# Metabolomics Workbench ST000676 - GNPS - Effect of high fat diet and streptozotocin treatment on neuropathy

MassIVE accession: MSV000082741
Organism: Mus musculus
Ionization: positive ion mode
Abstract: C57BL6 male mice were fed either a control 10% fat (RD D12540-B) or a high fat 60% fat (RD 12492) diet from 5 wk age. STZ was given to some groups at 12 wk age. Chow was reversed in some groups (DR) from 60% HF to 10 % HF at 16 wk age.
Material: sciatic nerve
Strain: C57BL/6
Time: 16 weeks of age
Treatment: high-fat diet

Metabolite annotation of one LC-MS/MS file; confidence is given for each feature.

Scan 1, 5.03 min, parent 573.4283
strong (>30%): 443.360 555.415 [C31H59N2O4S+ (loss of H2O)] 573.430 [C31H61N2O5S+ precursor]
medium (5-30%): 366.340 439.354
weak (<5%): 149.075 [C5H13N2OS+] 261.131 324.322
Annotation: Ion C31H61N2O5S+, likely [M+H]+ of C31H60N2O5S; structure open. Class: Fatty Acyls.
Chance of each structure for C31H60N2O5S [M+H]+: CCCCCCCCCCCCCCCCCCCC(=O)SCCNC(=O)CCNC(=O)C(O)C(C)(C)CO (in silico) 0.21; not listed 0.79

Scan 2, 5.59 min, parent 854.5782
strong (>30%): 854.570 [C43H85NO13P+ precursor]
medium (5-30%): 577.516 [C37H69O4+]
weak (<5%): 71.062 184.078 391.281 [C24H39O4+] 447.344 [C28H47O4+] 767.457 796.529 [C40H79NO12P+ (loss of C3H6O)] 801.552 [C40H82O13P+ (loss of C3H3N)] 837.525 837.539 837.562 851.905
Annotation: Level 4: C43H85NO13P+.

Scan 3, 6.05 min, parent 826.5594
strong (>30%): 627.530 826.548 [C45H81NO10P+ precursor]
medium (5-30%): 457.200 [C22H34O8P+] 641.548 [C42H73O4+] 739.452 [C40H68O10P+ (loss of C5H13N)] 808.664
weak (<5%): 184.074 223.969 280.261 341.304 [C21H41O3+] 544.233 603.529 628.597 646.610 [C42H80NO3+] 664.620 685.426 768.555
Annotation: Lipid: PS 39:4 (C45H80NO10P, [M+H]+). Only the total of carbons and double bonds is known.

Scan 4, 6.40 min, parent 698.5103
strong (>30%): 309.242 [C19H33O3+] 698.511 [C39H73NO7P+ precursor]
medium (5-30%): 311.259 [C19H35O3+] 390.277 [C20H41NO4P+] 557.490 [C37H65O3+]
weak (<5%): 292.302 [C20H38N+] 305.284 313.272 [C19H37O3+] 335.258 [C21H35O3+] 337.273 364.256 386.246 [C20H37NO4P+] 388.262 [C20H39NO4P+] 432.249 [C21H39NO6P+] 464.319 680.505 [C39H71NO6P+ (loss of H2O)]
Annotation: Ion C39H73NO7P+, likely [M+H]+ of C39H72NO7P; structure open.

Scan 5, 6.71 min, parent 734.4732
strong (>30%): 184.073 [C5H15NO4P+]
medium (5-30%): 125.000 [C2H6O4P+] 184.857 184.962 185.066 185.168 478.329 496.340 732.230
weak (<5%): 86.098 166.062 551.504
Annotation: Best ion formula, uncertain: C41H69NO8P+. Class: Glycerophospholipids.

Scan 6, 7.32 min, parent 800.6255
strong (>30%): 800.618 [C45H86NO10+ precursor]
medium (5-30%): 184.072 337.273 [C21H37O3+] 341.304 [C21H41O3+] 603.532 [C39H71O4+] 621.542 [C39H73O5+] 782.636
weak (<5%): 262.251 263.239 313.271 339.288 [C21H39O3+] 601.575 [C37H77O5+] 602.578 [C44H74+•] 619.582 [C44H75O+] 620.588 [C44H76O+•] 638.608 [C40H80NO4+] 757.513 783.590
Annotation: [M+NH4]+ of MGDG 36:2, C45H82O10 (rule-based lipid annotation). Only the total of carbons and double bonds is known.

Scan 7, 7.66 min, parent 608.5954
strong (>30%): 264.268 [C18H34N+] 590.583 [C39H76NO2+ (loss of H2O)] 608.596 [C39H78NO3+ precursor]
medium (5-30%): 282.276 440.206 496.267 552.333
weak (<5%): 184.080 250.251 252.264 268.259 326.333 327.079 440.188 495.253 551.320 572.588 590.635
Annotation: ceramide; Cer 18:1;O2/21:0; C39H77NO3; [M+H]+. Double-bond positions are not determined.

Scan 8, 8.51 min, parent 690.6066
strong (>30%): 341.304 [C21H41O3+] 369.331 389.303 [C25H41O3+] 575.506 655.569 [C43H75O4+ (loss of H2O + NH3)] 673.568 673.589
medium (5-30%): 203.175 297.253 315.269 [C22H35O+] 339.289 [C21H39O3+] 361.301 369.362 655.543 673.486 673.551
weak (<5%): 287.248 672.645
Annotation: Ion formula C43H80NO5+; adduct and structure open. Class: Glycerolipids.

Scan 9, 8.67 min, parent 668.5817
strong (>30%): 395.315 [C24H43O4+] 668.577 [C40H78NO6+ precursor]
medium (5-30%): 369.300 [C22H41O4+] 397.332 [C24H45O4+] 549.488 [C35H65O4+] 563.507 577.516 [C37H69O4+ (loss of C3H9NO2)] 650.639
weak (<5%): 239.234 264.265 300.291 381.300 [C23H41O4+] 383.312 [C23H43O4+] 409.328 [C25H45O4+] 423.346 [C26H47O4+] 632.619 632.659 633.579
Annotation: Ion formula C40H78NO6+; adduct and structure open. Class: Glycerolipids.

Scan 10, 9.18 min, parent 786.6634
strong (>30%): 786.653 [C49H88NO6+ precursor]
medium (5-30%): 184.074 [C9H12O4+•] 489.394 [C31H53O4+] 491.406 [C31H55O4+] 599.505 [C39H67O4+] 769.637 [C49H85O6+ (loss of NH3)]
weak (<5%): 395.358 487.379 [C31H51O4+] 515.409 [C33H55O4+] 545.456 [C35H61O4+] 547.477 571.473 [C37H63O4+] 573.485 [C37H65O4+] 597.488 [C39H65O4+] 601.524 606.611 624.632 [C40H82NO3+] 768.648 [C49H86NO5+ (loss of H2O)]
Annotation: Formula only (level 4): ion C49H88NO6+; adduct uncertain.

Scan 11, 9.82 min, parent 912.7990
strong (>30%): 601.517 [C39H69O4+] 895.722
medium (5-30%): 88.113 599.506 [C39H67O4+] 603.529 [C39H71O4+]
weak (<5%): 59.063 184.072 551.504 575.499 [C37H67O4+] 600.496 613.469 614.486 615.494 [C39H67O5+] 625.513 877.707 877.748
Annotation: Ion formula C58H106NO6+; adduct and structure open.

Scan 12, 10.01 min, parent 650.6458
strong (>30%): 632.629 [C42H82NO2+ (loss of H2O)] 650.639 [C42H84NO3+ precursor]
medium (5-30%): 264.268 [C18H34N+] 284.295 [C18H38NO+]
weak (<5%): 265.272 266.284 [C18H36N+] 282.274 302.308 614.629 620.607 630.628
Annotation: Ion C42H84NO3+, likely [M+H]+ of C42H83NO3; structure open. Class: Sphingolipids.

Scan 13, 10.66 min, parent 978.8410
strong (>30%): 978.846 [C63H112NO6+ precursor]
medium (5-30%): 603.533 [C39H71O4+] 679.562 [C45H75O4+] 961.817 [C63H109O6+ (loss of NH3)]
weak (<5%): 339.285 341.290 605.546 [C39H73O4+] 629.555 631.565 [C41H75O4+] 651.532 [C43H71O4+] 653.546 [C43H73O4+] 657.581 [C43H77O4+] 677.548 [C45H73O4+] 681.583 [C45H77O4+] 943.804 [C63H107O5+ (loss of H2O + NH3)]
Annotation: Level 3: TG 60:7 | C63H108O6 | [M+NH4]+. Sum composition; the individual chains are not resolved.

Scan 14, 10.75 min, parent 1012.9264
strong (>30%): 1012.919 [C65H122NO6+ precursor]
medium (5-30%): 102.128
weak (<5%): 88.112 603.533 [C39H71O4+] 603.567 [C40H75O3+] 604.509 604.553 [C35H74NO6+] 605.550 [C39H73O4+] 606.553 617.548 [C40H73O4+] 629.549 [C41H73O4+] 631.560 639.318 911.766 911.793 911.817 952.711 995.874
Annotation: Ion formula C65H122NO6+; adduct and structure open. Class: Glycerolipids.

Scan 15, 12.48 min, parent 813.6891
strong (>30%): 813.685 [C47H94N2O6P+ precursor]
medium (5-30%): 184.073 [C5H15NO4P+]
weak (<5%): 207.996 606.550 628.537 633.634 [C46H81+] 659.596 795.690
Annotation: Ion C47H94N2O6P+, likely [M+H]+ of C47H93N2O6P; structure open. Class: Sphingolipids.
